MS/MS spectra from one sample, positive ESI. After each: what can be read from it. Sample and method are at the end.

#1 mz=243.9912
{195.988, 100} C8H6NOS2+ (CH4S lost)
{243.992, 98} precursor
{228.968, 32}
{194.980, 20}
{196.992, 13}
{166.985, 11}
{167.992, 9} C7H6NS2+ (C2H4OS lost)
{197.984, 8}
{213.946, 4} C7H4NOS3+ (C2H6 lost)
Assignment: C9H10NOS3+; most likely C9H9NOS3 as [M+H]+. No structure assigned. Likely class: Benzothiazoles. Elutes at 467 s.
Chance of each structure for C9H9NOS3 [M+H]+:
- CSc1c(O)cc2scnc2c1SC (in silico): 0.07
- CSc1nc2ccc(O)c(SC)c2s1 (in silico): 0.04
- other: 0.89

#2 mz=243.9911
{195.988, 100} C8H6NOS2+ (CH4S lost)
{243.991, 90} precursor
{228.968, 33}
{194.980, 23}
{196.992, 13}
{166.986, 13}
{197.983, 8}
{167.993, 6} C7H6NS2+ (C2H4OS lost)
{229.971, 4}
Assignment: C9H10NOS3+; most likely C9H9NOS3 as [M+H]+. No structure assigned. Elutes at 468 s.
Chance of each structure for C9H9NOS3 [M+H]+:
- CSc1c(O)cc2scnc2c1SC (in silico): 0.07
- CSc1nc2ccc(O)c(SC)c2s1 (in silico): 0.04
- other: 0.89

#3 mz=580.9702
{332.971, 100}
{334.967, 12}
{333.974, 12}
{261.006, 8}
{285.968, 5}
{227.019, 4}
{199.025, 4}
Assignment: No confident match or formula. Elutes at 489 s.

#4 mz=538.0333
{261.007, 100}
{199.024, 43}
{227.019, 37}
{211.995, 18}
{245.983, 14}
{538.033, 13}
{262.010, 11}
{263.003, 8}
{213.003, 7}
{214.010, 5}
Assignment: No annotation. Elutes at 498 s.

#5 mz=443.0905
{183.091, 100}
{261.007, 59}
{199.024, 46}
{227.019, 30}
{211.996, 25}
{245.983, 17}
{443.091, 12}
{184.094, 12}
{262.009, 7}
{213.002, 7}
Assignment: No annotation. Elutes at 516 s.

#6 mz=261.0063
{261.007, 100} precursor
{211.996, 78}
{199.024, 76} C9H11OS2+ (CH2OS lost)
{230.960, 59} C8H7O2S3+ (C2H6 lost)
{227.019, 53} C10H11O2S2+ (H2S lost)
{184.001, 32}
{213.002, 32} C9H9O2S2+ (CH4S lost)
{124.034, 29}
{123.026, 28} C7H7S+
{245.984, 28}
Assignment: Composition C10H13O2S3+; not identified further. Elutes at 530 s.

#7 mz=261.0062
{261.007, 100} precursor
{199.024, 75} C9H11OS2+ (CH2OS lost)
{211.995, 74}
{230.960, 65} C8H7O2S3+ (C2H6 lost)
{227.019, 62} C10H11O2S2+ (H2S lost)
{245.983, 36}
{213.002, 36} C9H9O2S2+ (CH4S lost)
{184.000, 31}
{124.034, 30}
{123.026, 25} C7H7S+
Assignment: Composition C10H13O2S3+; not identified further. Elutes at 532 s.

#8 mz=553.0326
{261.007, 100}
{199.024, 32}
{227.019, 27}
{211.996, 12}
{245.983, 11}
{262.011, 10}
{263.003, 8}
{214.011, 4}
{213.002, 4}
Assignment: No annotation. Elutes at 536 s.

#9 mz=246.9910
{231.968, 100}
{216.944, 72} C7H5O2S3+ (C2H6 lost)
{246.991, 44} precursor
{230.960, 32} C8H7O2S3+ (CH4 lost)
{213.004, 29} C9H9O2S2+ (H2S lost)
{232.969, 11}
{185.009, 10} C8H9OS2+ (CH2OS lost)
{233.964, 8}
{188.949, 8} C6H5OS3+ (C3H6O lost)
{218.940, 8}
Assignment: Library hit: CSC1=CC(=O)C(SC)=C(SC)C1=O; C9H10O2S3; [M+H]+. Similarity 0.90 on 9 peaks. Elutes at 542 s.

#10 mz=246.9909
{231.967, 100}
{216.944, 91} C7H5O2S3+ (C2H6 lost)
{230.960, 45} C8H7O2S3+ (CH4 lost)
{246.991, 39} precursor
{213.003, 19} C9H9O2S2+ (H2S lost)
{232.968, 13}
{188.949, 11} C6H5OS3+ (C3H6O lost)
{233.964, 11}
{217.946, 10}
{185.009, 10} C8H9OS2+ (CH2OS lost)
Assignment: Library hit: CSC1=CC(=O)C(SC)=C(SC)C1=O; C9H10O2S3; [M+H]+. Regioisomers cannot be ruled out by MS2. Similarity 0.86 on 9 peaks. Elutes at 544 s.

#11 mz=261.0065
{261.007, 100} precursor
{199.024, 71} C9H11OS2+ (CH2OS lost)
{227.019, 62} C10H11O2S2+ (H2S lost)
{211.995, 58}
{230.961, 44} C8H7O2S3+ (C2H6 lost)
{213.003, 30} C9H9O2S2+ (CH4S lost)
{245.983, 26}
{184.001, 21}
{124.033, 21}
{185.007, 15} C8H9OS2+ (C2H4OS lost)
Assignment: C10H13O2S3+; most likely C10H12O2S3 as [M+H]+. No structure assigned. Elutes at 544 s.
Chance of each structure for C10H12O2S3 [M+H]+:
- CSC1=C(C)C(=O)C(SC)=C(SC)C1=O: 0.30
- CSC1=C(C)C(SC)=C(SC)C(=O)C1=O (in silico): 0.03
- other: 0.67

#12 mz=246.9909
{231.968, 100}
{216.944, 79} C7H5O2S3+ (C2H6 lost)
{230.960, 38} C8H7O2S3+ (CH4 lost)
{246.992, 36} precursor
{213.003, 20} C9H9O2S2+ (H2S lost)
{232.970, 13}
{188.949, 11} C6H5OS3+ (C3H6O lost)
{185.008, 9} C8H9OS2+ (CH2OS lost)
{233.964, 9}
{157.014, 9}
Assignment: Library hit: CSC1=CC(=O)C(SC)=C(SC)C1=O; C9H10O2S3; [M+H]+. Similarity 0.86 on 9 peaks. Elutes at 547 s.

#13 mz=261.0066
{261.007, 100} precursor
{211.996, 70}
{199.024, 63} C9H11OS2+ (CH2OS lost)
{227.020, 61} C10H11O2S2+ (H2S lost)
{230.960, 59} C8H7O2S3+ (C2H6 lost)
{245.983, 32}
{213.003, 31} C9H9O2S2+ (CH4S lost)
{184.001, 28}
{124.034, 28}
{123.026, 23} C7H7S+
Assignment: Composition C10H13O2S3+; not identified further. Elutes at 575 s.

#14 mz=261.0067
{261.007, 100} precursor
{199.024, 83} C9H11OS2+ (CH2OS lost)
{211.996, 72}
{227.019, 68} C10H11O2S2+ (H2S lost)
{230.960, 45} C8H7O2S3+ (C2H6 lost)
{245.983, 41}
{213.002, 34}
{124.034, 28}
{184.000, 23}
{171.029, 22} C8H11S2+ (C2H2O2S lost)
Assignment: C10H13O2S3+; most likely C10H12O2S3 as [M+H]+. No structure assigned. Elutes at 577 s.
Chance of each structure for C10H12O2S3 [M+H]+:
- CSC1=C(C)C(=O)C(SC)=C(SC)C1=O: 0.30
- CSC1=C(C)C(SC)=C(SC)C(=O)C1=O (in silico): 0.03
- other: 0.67

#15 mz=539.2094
{539.209, 100} precursor
{281.099, 93}
{195.063, 50} C8H12NaO4+
{367.137, 37}
{282.103, 12}
{453.173, 9}
{368.141, 9}
{196.065, 4}
Assignment: Composition C24H36NaO12+; not identified further. Elutes at 617 s.

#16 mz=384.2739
{366.263, 100} C21H36NO4+ (H2O lost)
{90.055, 26} C3H8NO2+
{367.268, 19}
{121.102, 18} C9H13+
{277.215, 16} C18H29O2+
{348.253, 15} C21H34NO3+ (2 H2O lost)
{384.274, 10} precursor
{135.116, 10} C10H15+
{95.086, 9} C7H11+
{93.070, 8} C7H9+
Assignment: C21H38NO5+; most likely C21H37NO5 as [M+H]+. No structure assigned. Elutes at 620 s.

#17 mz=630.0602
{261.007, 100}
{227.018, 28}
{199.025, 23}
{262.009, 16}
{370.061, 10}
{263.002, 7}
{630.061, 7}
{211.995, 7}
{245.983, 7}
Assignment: Not annotated. Elutes at 626 s.

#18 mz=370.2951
{90.055, 100} C3H8NO2+
{370.293, 77} precursor
{352.284, 38} C21H38NO3+ (H2O lost)
{95.085, 17} C7H11+
{81.070, 10} C6H9+
{334.272, 9} C21H36NO2+ (2 H2O lost)
{353.287, 9}
{109.101, 7} C8H13+
{83.085, 6} C6H11+
{72.044, 5} C3H6NO+
Assignment: Composition C21H40NO4+; not identified further. Elutes at 631 s.

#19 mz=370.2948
{90.055, 100} C3H8NO2+
{370.294, 71} precursor
{352.284, 39} C21H38NO3+ (H2O lost)
{95.085, 16} C7H11+
{81.070, 11} C6H9+
{72.044, 8} C3H6NO+
{109.101, 8} C8H13+
{334.274, 8} C21H36NO2+ (2 H2O lost)
{353.288, 8}
{83.085, 8} C6H11+
Assignment: Composition C21H40NO4+; not identified further. Elutes at 632 s.

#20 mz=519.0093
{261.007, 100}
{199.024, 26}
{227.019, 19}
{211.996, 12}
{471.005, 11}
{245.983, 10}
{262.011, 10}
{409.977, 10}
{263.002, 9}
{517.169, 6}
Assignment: Unassigned. Elutes at 632 s.

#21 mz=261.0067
{261.007, 100} precursor
{211.995, 70}
{199.024, 69} C9H11OS2+ (CH2OS lost)
{227.019, 62} C10H11O2S2+ (H2S lost)
{230.960, 54} C8H7O2S3+ (C2H6 lost)
{235.086, 42}
{245.983, 36}
{213.002, 35} C9H9O2S2+ (CH4S lost)
{124.033, 28}
{184.000, 27}
Assignment: C10H13O2S3+; most likely C10H12O2S3 as [M+H]+. No structure assigned. Likely class: Organooxygen compounds. Elutes at 644 s.
Chance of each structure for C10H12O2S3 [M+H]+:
- CSC1=C(C)C(=O)C(SC)=C(SC)C1=O: 0.30
- CSC1=C(C)C(SC)=C(SC)C(=O)C1=O (in silico): 0.03
- other: 0.67

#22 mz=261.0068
{261.007, 100} precursor
{199.024, 70} C9H11OS2+ (CH2OS lost)
{211.996, 67}
{227.019, 59} C10H11O2S2+ (H2S lost)
{230.960, 53} C8H7O2S3+ (C2H6 lost)
{245.983, 35}
{213.003, 31} C9H9O2S2+ (CH4S lost)
{184.001, 29}
{124.034, 27}
{123.026, 23} C7H7S+
Assignment: Composition C10H13O2S3+; not identified further. Elutes at 646 s.

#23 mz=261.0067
{261.007, 100} precursor
{199.024, 67} C9H11OS2+ (CH2OS lost)
{211.995, 66}
{227.019, 61} C10H11O2S2+ (H2S lost)
{230.960, 54} C8H7O2S3+ (C2H6 lost)
{245.983, 32}
{213.002, 29} C9H9O2S2+ (CH4S lost)
{184.001, 25}
{124.034, 24}
{123.026, 20} C7H7S+
Assignment: Composition C10H13O2S3+; not identified further. Elutes at 647 s.

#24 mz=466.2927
{325.273, 100} C20H37O3+
{466.292, 33} precursor
{326.277, 20}
{294.279, 15} C19H36NO+
{448.281, 13} C22H43NO6P+ (H2O lost)
{95.085, 9} C7H11+
{98.984, 8} H4O4P+
{83.085, 8} C6H11+
{216.063, 7}
{405.240, 6} C20H38O6P+ (C2H7NO lost)
Assignment: lysophosphatidylethanolamine; LPE 17:1; C22H44NO7P; [M+H]+. Elutes at 683 s.

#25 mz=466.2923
{325.273, 100} C20H37O3+
{466.293, 30} precursor
{326.277, 23}
{294.280, 14} C19H36NO+
{448.281, 13} C22H43NO6P+ (H2O lost)
{95.085, 10} C7H11+
{83.086, 8} C6H11+
{81.070, 7} C6H9+
{98.984, 7} H4O4P+
{135.116, 6} C10H15+
Assignment: Level 3: LPE 17:1 | C22H44NO7P | [M+H]+. Double-bond position and branching are not determined. Elutes at 686 s.

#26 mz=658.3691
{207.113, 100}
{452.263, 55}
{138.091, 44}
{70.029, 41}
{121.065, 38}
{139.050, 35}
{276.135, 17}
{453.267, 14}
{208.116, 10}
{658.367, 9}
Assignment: No confident match or formula. Elutes at 709 s.

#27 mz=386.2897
{90.055, 100} C3H8NO2+
{386.288, 84} precursor
{368.278, 32} C21H38NO4+ (H2O lost)
{255.230, 23} C16H31O2+
{344.279, 17} C19H38NO4+ (C2H2O lost)
{326.269, 16} C19H36NO3+ (C2H4O2 lost)
{237.220, 16} C16H29O+
{83.086, 14} C6H11+
{81.070, 13} C6H9+
{97.101, 12} C7H13+
Assignment: C21H40NO5+; most likely C21H39NO5 as [M+H]+. No structure assigned. Elutes at 710 s.

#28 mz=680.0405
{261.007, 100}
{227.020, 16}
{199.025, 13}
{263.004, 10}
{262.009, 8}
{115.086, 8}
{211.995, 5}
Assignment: No confident match or formula. Elutes at 725 s.

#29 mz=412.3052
{412.305, 100} precursor
{90.055, 95} C3H8NO2+
{394.294, 40} C23H40NO4+ (H2O lost)
{95.085, 31} C7H11+
{352.284, 22} C21H38NO3+ (C2H4O2 lost)
{81.070, 22} C6H9+
{109.101, 17} C8H13+
{370.294, 13} C21H40NO4+ (C2H2O lost)
{83.086, 11} C6H11+
{395.296, 9}
Assignment: Composition C23H42NO5+; not identified further. Likely class: Carboxylic acids and derivatives. Elutes at 737 s.

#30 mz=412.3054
{412.306, 100} precursor
{90.055, 75} C3H8NO2+
{394.295, 36} C23H40NO4+ (H2O lost)
{95.086, 26} C7H11+
{352.284, 20} C21H38NO3+ (C2H4O2 lost)
{81.070, 18} C6H9+
{370.295, 15} C21H40NO4+ (C2H2O lost)
{109.101, 14} C8H13+
{263.237, 10} C18H31O+
{395.299, 9}
Assignment: Composition C23H42NO5+; not identified further. Elutes at 740 s.

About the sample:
Species: Burkholderia
Mass spectrometer: impact
Time: 24 h
Medium: LB
Extract: ethyl acetate
Strain: Burkholderia cenocepacia J2315
Treatment: untreated control
Dataset: Burkholderia trimethoprim LB
Accession: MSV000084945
